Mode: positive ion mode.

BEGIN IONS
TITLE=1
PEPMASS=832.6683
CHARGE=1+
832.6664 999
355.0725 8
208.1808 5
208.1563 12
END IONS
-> [M+Na]+ of HexCer 42:2;O2, C48H91NO8. This ion alone may not settle the call. (p = 0.93). Retention 12.8 min. Collision energy 25.
Peak formulas, by exact mass: 208.1563 C9H22NO4+; 832.6664 C48H91NNaO8+ (precursor)

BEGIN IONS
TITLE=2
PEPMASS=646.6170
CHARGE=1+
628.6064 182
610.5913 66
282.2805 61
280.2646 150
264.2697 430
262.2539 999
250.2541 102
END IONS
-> ceramide; Cer 42:3;O2; C42H79NO3; [M+H]+. Sum composition; the individual chains are not resolved. Retention 12.8 min. Collision energy 25.
Peak formulas, by exact mass: 250.2541 C17H32N+; 282.2805 C18H36NO+; 628.6064 C42H78NO2+ (loss of H2O)

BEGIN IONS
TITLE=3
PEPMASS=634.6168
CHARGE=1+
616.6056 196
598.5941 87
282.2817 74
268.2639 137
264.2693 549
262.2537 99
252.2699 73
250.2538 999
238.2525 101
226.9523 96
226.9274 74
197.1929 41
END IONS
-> Fragments are those of a ceramide. Mass fits Cer 41:2;O2, C41H79NO3, as [M+H]+. Only the total of carbons and double bonds is known. Retention 13.3 min. Collision energy 25.
Peak formulas, by exact mass: 252.2699 C17H34N+; 282.2817 C18H36NO+; 616.6056 C41H78NO2+ (loss of H2O)

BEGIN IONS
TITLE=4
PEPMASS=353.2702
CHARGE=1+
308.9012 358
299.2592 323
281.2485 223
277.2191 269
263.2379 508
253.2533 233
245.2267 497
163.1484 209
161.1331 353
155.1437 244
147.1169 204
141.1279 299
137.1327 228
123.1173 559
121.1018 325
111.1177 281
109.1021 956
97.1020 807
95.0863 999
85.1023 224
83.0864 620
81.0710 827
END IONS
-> Ion formula C21H37O4+; adduct and structure open. (p = 0.97). Retention 13.8 min. Collision energy 25.
Peak formulas, by exact mass: 81.0710 C6H9+; 83.0864 C6H11+; 85.1023 C6H13+; 95.0863 C7H11+; 97.1020 C7H13+; 109.1021 C8H13+; 111.1177 C8H15+; 121.1018 C9H13+; 123.1173 C9H15+; 137.1327 C10H17+; 141.1279 C9H17O+; 155.1437 C10H19O+; 161.1331 C12H17+; 277.2191 C18H29O2+ (loss of C3H8O2)

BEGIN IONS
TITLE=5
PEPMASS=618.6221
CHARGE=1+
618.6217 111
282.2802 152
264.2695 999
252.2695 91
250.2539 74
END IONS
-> Level 3: Cer 18:1;O2/23:0 | C41H81NO3 | [M+H-H2O]+. Retention 14.4 min. Collision energy 25.

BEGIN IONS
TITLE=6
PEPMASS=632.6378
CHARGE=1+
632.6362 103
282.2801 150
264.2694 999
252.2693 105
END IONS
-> Fragments are those of a ceramide. Mass fits Cer 18:1;O2/24:0, C42H83NO3, as [M+H-H2O]+. Retention 14.8 min. Collision energy 25.

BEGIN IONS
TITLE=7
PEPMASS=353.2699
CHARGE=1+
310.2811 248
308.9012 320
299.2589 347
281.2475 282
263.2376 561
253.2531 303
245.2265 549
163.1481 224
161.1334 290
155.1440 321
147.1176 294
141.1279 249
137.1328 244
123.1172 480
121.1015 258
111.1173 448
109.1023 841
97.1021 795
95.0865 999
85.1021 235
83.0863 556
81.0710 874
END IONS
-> Ion formula C21H37O4+; adduct and structure open. (p = 0.93). Retention 14.8 min. Collision energy 25.
Peak formulas, by exact mass: 81.0710 C6H9+; 83.0863 C6H11+; 85.1021 C6H13+; 95.0865 C7H11+; 97.1021 C7H13+; 109.1023 C8H13+; 111.1173 C8H15+; 121.1015 C9H13+; 123.1172 C9H15+; 137.1328 C10H17+; 141.1279 C9H17O+; 147.1176 C11H15+; 155.1440 C10H19O+; 161.1334 C12H17+

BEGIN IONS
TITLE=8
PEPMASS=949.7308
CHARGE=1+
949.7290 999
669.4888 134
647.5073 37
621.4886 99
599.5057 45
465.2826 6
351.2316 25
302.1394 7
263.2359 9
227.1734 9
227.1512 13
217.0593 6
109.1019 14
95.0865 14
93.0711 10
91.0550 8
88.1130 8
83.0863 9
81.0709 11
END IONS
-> Likely formula C61H98O6 ([M+Na]+, ion C61H98NaO6+). Class: Glycerolipids. (p = 0.95). Retention 15.8 min. Collision energy 25.
Peak formulas, by exact mass: 81.0709 C6H9+; 83.0863 C6H11+; 91.0550 C7H7+; 93.0711 C7H9+; 95.0865 C7H11+; 109.1019 C8H13+; 263.2359 C16H32NaO+; 351.2316 C22H32NaO2+; 465.2826 C33H37O2+; 599.5057 C37H68NaO4+; 621.4886 C39H66NaO4+; 669.4888 C43H66NaO4+; 949.7290 C61H98NaO6+ (precursor)

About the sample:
Species: Mus musculus
Instrument: Thermo Q Exactive Plus Orbitrap
Study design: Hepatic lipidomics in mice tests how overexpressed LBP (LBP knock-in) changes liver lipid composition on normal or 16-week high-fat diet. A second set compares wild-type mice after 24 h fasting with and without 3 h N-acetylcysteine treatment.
Sample metadata: time: 16 weeks; treatment: normal diet; genotype: wild type; material: liver; method: positive mode, reversed phase C18
Dataset: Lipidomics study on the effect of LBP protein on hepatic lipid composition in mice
